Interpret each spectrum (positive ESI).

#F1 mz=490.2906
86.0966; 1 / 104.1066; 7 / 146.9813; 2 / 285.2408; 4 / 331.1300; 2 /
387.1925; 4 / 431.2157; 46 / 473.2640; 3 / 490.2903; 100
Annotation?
Level 3: C22H46NO7P | [M+Na]+ | LPC 14:0 or isomer. Belongs to lysophosphatidylcholine. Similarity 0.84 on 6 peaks. Eluted at 65 s.
Peaks:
- 86.0966 C5H12N+
- 104.1066 C5H14NO+
- 146.9813 C2H5NaO4P+
- 285.2408 C17H33O3+
- 431.2157 C19H37NaO7P+ (loss of C3H9N)
- 490.2903 precursor

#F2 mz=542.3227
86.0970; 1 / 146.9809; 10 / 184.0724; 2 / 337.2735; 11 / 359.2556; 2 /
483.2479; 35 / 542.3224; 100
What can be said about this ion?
Likely formula C26H50NO7P ([M+Na]+, ion C26H50NNaO7P+). Likely class: Glycerophospholipids. Eluted at 70 s.
Peaks:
- 146.9809 C2H5NaO4P+
- 337.2735 C21H37O3+
- 483.2479 C23H41NaO7P+ (loss of C3H9N)
- 542.3224 precursor

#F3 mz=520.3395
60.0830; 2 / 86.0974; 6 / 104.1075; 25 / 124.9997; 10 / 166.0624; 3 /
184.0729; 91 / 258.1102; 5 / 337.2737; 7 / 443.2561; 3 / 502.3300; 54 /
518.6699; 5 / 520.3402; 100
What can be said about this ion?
Lipid: LPC 18:2 (C26H50NO7P, [M+H]+). Eluted at 79 s.
Peaks:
- 86.0974 C5H12N+
- 104.1075 C5H14NO+
- 124.9997 C2H6O4P+
- 184.0729 C5H15NO4P+
- 337.2737 C21H37O3+
- 502.3300 C26H49NO6P+ (loss of H2O)
- 520.3402 precursor

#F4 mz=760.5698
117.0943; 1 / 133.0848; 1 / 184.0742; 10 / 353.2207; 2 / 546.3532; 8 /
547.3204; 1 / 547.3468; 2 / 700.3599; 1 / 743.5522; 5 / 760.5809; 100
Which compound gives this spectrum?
No confident match or formula. Eluted at 142 s.

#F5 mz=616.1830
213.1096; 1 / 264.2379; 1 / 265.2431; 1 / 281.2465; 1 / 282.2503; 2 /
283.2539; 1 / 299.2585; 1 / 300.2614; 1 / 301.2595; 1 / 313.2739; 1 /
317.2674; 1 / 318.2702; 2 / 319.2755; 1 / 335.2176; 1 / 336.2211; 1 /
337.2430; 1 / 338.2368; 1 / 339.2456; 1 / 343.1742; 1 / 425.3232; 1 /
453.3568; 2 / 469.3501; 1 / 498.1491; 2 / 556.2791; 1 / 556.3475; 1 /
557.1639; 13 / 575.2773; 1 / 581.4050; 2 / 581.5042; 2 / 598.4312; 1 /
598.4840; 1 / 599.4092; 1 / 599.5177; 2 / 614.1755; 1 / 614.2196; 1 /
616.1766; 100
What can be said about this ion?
Unknown. Eluted at 167 s.

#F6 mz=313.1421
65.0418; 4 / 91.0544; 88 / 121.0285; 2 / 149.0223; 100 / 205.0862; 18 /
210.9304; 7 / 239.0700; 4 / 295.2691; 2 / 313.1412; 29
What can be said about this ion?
[M+H]+ of C19H20O4: Benzyl butyl phthalate, CCCCOC(=O)c1ccccc1C(=O)OCc1ccccc1, or an isomer much like it. Likely class: Benzene and substituted derivatives. Eluted at 207 s.
Structure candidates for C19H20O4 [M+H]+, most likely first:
- Benzyl butyl phthalate, CCCCOC(=O)c1ccccc1C(=O)OCc1ccccc1, p=0.42
- none of these, p=0.58
Peaks:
- 91.0544 C7H7+
- 149.0223 C8H5O3+
- 205.0862 C12H13O3+
- 239.0700 C15H11O3+ (loss of C4H10O)
- 313.1412 precursor

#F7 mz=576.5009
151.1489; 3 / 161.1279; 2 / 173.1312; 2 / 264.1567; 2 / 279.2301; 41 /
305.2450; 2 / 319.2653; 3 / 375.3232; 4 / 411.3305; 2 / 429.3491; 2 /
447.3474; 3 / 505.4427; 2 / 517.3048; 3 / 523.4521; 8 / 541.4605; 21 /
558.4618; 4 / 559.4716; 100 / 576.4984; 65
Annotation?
Likely formula C36H62O4 ([M+NH4]+, ion C36H66NO4+). Eluted at 228 s.
Peaks:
- 279.2301 C18H31O2+
- 375.3232 C25H43O2+
- 523.4521 C36H59O2+ (loss of 2 H2O + NH3)
- 541.4605 C36H61O3+ (loss of H2O + NH3)
- 559.4716 C36H63O4+ (loss of NH3)
- 576.4984 precursor

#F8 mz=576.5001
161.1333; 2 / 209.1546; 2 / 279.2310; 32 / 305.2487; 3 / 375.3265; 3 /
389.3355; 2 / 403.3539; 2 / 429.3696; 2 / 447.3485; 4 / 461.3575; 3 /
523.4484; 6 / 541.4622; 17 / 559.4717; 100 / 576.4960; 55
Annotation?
Likely formula C36H62O4 ([M+NH4]+, ion C36H66NO4+). Eluted at 257 s.
Peaks:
- 279.2310 C18H31O2+
- 447.3485 C28H47O4+
- 523.4484 C36H59O2+ (loss of 2 H2O + NH3)
- 541.4622 C36H61O3+ (loss of H2O + NH3)
- 559.4717 C36H63O4+ (loss of NH3)
- 576.4960 precursor

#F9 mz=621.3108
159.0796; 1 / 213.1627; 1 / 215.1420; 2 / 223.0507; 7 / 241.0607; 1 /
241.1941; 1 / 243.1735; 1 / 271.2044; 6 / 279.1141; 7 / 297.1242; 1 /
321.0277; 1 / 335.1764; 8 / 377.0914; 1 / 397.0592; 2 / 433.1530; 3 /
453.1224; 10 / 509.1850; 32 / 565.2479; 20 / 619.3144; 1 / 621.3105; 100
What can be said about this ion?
Likely formula C33H50O7P2 ([M+H]+, ion C33H51O7P2+). Likely class: Benzene and substituted derivatives. Eluted at 290 s.
Structure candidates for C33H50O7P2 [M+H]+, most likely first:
- CC(C)(C)c1ccc(OP2OCC3(CO2)COP(=O)(Oc2ccc(C(C)(C)C)cc2C(C)(C)C)OC3)c(C(C)(C)C)c1, p=0.30
- CC(C)(C)c1ccc(OP2(=O)OCC3(CO2)COP(=O)(c2ccc(C(C)(C)C)cc2C(C)(C)C)OC3)c(C(C)(C)C)c1 (in silico), p=0.04
- none of these, p=0.66
Peaks:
- 215.1420 C15H19O+
- 271.2044 C19H27O+
- 279.1141 C15H20O3P+
- 397.0592 C17H19O7P2+
- 433.1530 C19H31O7P2+
- 453.1224 C21H27O7P2+
- 509.1850 C25H35O7P2+
- 565.2479 C29H43O7P2+ (loss of C4H8)
- 621.3105 precursor

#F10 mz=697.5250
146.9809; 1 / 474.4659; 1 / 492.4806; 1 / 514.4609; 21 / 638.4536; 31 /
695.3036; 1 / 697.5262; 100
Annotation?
Lipid SM 32:1;O2 (C37H75N2O6P, [M+Na]+); chains and positions are not fixed. Eluted at 317 s.
Peaks:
- 638.4536 C34H66NNaO6P+ (loss of C3H9N)
- 697.5262 precursor

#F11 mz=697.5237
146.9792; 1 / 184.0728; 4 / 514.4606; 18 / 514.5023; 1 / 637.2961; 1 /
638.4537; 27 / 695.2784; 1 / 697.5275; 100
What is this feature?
Lipid SM 32:1;O2 (C37H75N2O6P, [M+Na]+); chains and positions are not fixed. Eluted at 327 s.
Peaks:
- 638.4537 C34H66NNaO6P+ (loss of C3H9N)
- 697.5275 precursor

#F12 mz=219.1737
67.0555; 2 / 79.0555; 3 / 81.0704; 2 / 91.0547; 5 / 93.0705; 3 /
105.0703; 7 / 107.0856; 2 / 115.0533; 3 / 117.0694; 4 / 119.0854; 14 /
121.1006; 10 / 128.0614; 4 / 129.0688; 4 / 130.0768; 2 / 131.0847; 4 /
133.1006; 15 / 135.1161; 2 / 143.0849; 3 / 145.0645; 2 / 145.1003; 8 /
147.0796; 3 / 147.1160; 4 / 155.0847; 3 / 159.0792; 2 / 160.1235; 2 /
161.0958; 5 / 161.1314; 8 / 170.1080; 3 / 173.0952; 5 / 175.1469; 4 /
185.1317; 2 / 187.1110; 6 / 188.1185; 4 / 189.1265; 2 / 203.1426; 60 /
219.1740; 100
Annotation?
The ion is C15H23O+. Eluted at 339 s.
Peaks:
- 91.0547 C7H7+
- 93.0705 C7H9+
- 105.0703 C8H9+
- 107.0856 C8H11+
- 115.0533 C9H7+
- 117.0694 C9H9+
- 119.0854 C9H11+
- 121.1006 C9H13+ (loss of C6H10O)
- 131.0847 C10H11+ (loss of C5H12O)
- 133.1006 C10H13+ (loss of C5H10O)
- 145.1003 C11H13+ (loss of C4H10O)
- 147.0796 C10H11O+ (loss of C5H12)
- 147.1160 C11H15+ (loss of C4H8O)
- 161.0958 C11H13O+ (loss of C4H10)
- 161.1314 C12H17+ (loss of C3H6O)
- 175.1469 C13H19+ (loss of C2H4O)
- 203.1426 C14H19O+ (loss of CH4)
- 219.1740 precursor

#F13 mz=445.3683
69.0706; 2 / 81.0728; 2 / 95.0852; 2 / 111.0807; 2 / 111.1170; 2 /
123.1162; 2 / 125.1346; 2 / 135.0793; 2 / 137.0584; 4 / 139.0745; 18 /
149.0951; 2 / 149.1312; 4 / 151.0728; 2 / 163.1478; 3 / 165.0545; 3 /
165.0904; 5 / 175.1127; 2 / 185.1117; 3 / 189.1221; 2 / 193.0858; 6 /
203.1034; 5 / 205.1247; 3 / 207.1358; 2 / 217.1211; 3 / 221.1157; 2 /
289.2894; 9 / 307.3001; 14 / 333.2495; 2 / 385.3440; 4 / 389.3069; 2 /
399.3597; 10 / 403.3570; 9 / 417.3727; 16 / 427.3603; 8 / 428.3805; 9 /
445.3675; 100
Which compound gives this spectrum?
The ion is C29H49O3+. Eluted at 349 s.
Peaks:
- 69.0706 C5H9+
- 95.0852 C7H11+
- 111.0807 C7H11O+
- 111.1170 C8H15+
- 123.1162 C9H15+
- 135.0793 C9H11O+
- 137.0584 C8H9O2+
- 139.0745 C8H11O2+
- 149.0951 C10H13O+
- 149.1312 C11H17+
- 163.1478 C12H19+
- 165.0545 C9H9O3+
- 165.0904 C10H13O2+
- 175.1127 C12H15O+
- 193.0858 C11H13O3+
- 217.1211 C14H17O2+
- 221.1157 C13H17O3+
- 289.2894 C21H37+
- 307.3001 C21H39O+
- 385.3440 C27H45O+ (loss of C2H4O2)
- 389.3069 C25H41O3+ (loss of C4H8)
- 399.3597 C28H47O+ (loss of CH2O2)
- 403.3570 C27H47O2+ (loss of C2H2O)
- 417.3727 C28H49O2+ (loss of CO)
- 445.3675 precursor

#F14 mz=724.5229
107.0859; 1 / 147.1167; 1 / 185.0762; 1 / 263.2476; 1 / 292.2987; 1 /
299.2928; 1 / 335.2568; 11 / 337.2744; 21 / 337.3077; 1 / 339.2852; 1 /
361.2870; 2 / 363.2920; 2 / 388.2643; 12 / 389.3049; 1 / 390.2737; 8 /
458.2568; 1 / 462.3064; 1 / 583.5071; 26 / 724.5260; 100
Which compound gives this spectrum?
Likely formula C41H74NO7P ([M+H]+, ion C41H75NO7P+). Likely class: Glycerophospholipids. Eluted at 388 s.
Peaks:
- 292.2987 C20H38N+
- 335.2568 C21H35O3+
- 337.2744 C21H37O3+
- 388.2643 C27H34NO+
- 389.3049 C25H41O3+
- 390.2737 C20H41NO4P+
- 583.5071 C39H67O3+
- 724.5260 precursor

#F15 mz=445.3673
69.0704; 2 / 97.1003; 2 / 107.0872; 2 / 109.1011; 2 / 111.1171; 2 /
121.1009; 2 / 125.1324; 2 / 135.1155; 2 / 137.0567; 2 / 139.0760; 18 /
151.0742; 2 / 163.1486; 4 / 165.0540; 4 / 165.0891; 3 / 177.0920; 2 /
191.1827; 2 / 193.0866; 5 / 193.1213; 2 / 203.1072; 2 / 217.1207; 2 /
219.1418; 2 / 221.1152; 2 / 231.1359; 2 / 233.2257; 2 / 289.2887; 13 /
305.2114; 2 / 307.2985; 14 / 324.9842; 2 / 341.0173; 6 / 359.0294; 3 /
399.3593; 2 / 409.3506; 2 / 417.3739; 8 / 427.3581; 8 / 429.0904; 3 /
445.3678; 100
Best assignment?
The ion is C29H49O3+. Eluted at 403 s.
Peaks:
- 69.0704 C5H9+
- 97.1003 C7H13+
- 109.1011 C8H13+
- 111.1171 C8H15+
- 121.1009 C9H13+
- 125.1324 C9H17+
- 135.1155 C10H15+
- 139.0760 C8H11O2+
- 151.0742 C9H11O2+
- 163.1486 C12H19+
- 165.0540 C9H9O3+
- 177.0920 C11H13O2+
- 193.0866 C11H13O3+
- 193.1213 C12H17O2+
- 203.1072 C13H15O2+
- 217.1207 C14H17O2+
- 221.1152 C13H17O3+
- 231.1359 C15H19O2+
- 233.2257 C17H29+
- 289.2887 C21H37+
- 305.2114 C19H29O3+
- 307.2985 C21H39O+
- 399.3593 C28H47O+ (loss of CH2O2)
- 417.3739 C28H49O2+ (loss of CO)
- 427.3581 C29H47O2+ (loss of H2O)
- 445.3678 precursor

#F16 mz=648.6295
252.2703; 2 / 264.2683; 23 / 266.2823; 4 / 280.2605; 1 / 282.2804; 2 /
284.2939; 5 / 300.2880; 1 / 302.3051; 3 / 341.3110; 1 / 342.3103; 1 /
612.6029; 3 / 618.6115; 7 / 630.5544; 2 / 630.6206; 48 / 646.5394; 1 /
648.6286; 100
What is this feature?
Lipid: Cer 18:1;O2/24:1 (C42H81NO3, [M+H]+). Eluted at 496 s.
Peaks:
- 264.2683 C18H34N+
- 266.2823 C18H36N+
- 282.2804 C18H36NO+
- 284.2939 C18H38NO+
- 302.3051 C18H40NO2+
- 612.6029 C42H78NO+ (loss of 2 H2O)
- 630.6206 C42H80NO2+ (loss of H2O)
- 648.6286 precursor

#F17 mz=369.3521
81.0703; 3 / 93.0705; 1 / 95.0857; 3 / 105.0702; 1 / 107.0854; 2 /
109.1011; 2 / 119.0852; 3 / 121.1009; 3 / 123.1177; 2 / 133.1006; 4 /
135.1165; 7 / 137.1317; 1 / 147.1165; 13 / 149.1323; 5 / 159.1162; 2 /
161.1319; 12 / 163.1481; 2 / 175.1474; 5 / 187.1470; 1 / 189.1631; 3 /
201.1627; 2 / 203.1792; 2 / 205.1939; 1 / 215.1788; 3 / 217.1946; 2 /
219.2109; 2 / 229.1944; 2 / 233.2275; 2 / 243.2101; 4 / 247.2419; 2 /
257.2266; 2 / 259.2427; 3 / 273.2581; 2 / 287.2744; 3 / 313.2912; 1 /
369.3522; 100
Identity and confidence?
The ion is C27H45+. Likely class: Steroids and steroid derivatives. Possibly formed in the source. Eluted at 541 s.
Peaks:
- 81.0703 C6H9+
- 93.0705 C7H9+
- 95.0857 C7H11+
- 105.0702 C8H9+
- 107.0854 C8H11+
- 109.1011 C8H13+
- 119.0852 C9H11+
- 121.1009 C9H13+
- 123.1177 C9H15+
- 133.1006 C10H13+
- 135.1165 C10H15+
- 137.1317 C10H17+
- 147.1165 C11H15+
- 149.1323 C11H17+
- 159.1162 C12H15+
- 161.1319 C12H17+
- 163.1481 C12H19+
- 175.1474 C13H19+
- 187.1470 C14H19+
- 189.1631 C14H21+
- 201.1627 C15H21+
- 203.1792 C15H23+
- 205.1939 C15H25+
- 215.1788 C16H23+
- 217.1946 C16H25+
- 219.2109 C16H27+
- 229.1944 C17H25+
- 233.2275 C17H29+
- 243.2101 C18H27+
- 247.2419 C18H31+
- 257.2266 C19H29+
- 259.2427 C19H31+
- 273.2581 C20H33+ (loss of C7H12)
- 287.2744 C21H35+ (loss of C6H10)
- 369.3522 precursor

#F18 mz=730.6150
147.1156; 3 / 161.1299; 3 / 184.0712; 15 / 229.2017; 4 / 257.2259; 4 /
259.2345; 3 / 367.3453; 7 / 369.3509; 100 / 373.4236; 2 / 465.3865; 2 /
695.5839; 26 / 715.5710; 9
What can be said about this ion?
Not annotated. Eluted at 550 s.

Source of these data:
Run type: pooled QC
Method: QTOF positive mode
Title: Metabolomics Workbench ST000685 - GNPS - Lipidomics analysis for human liver cell lines
Accession: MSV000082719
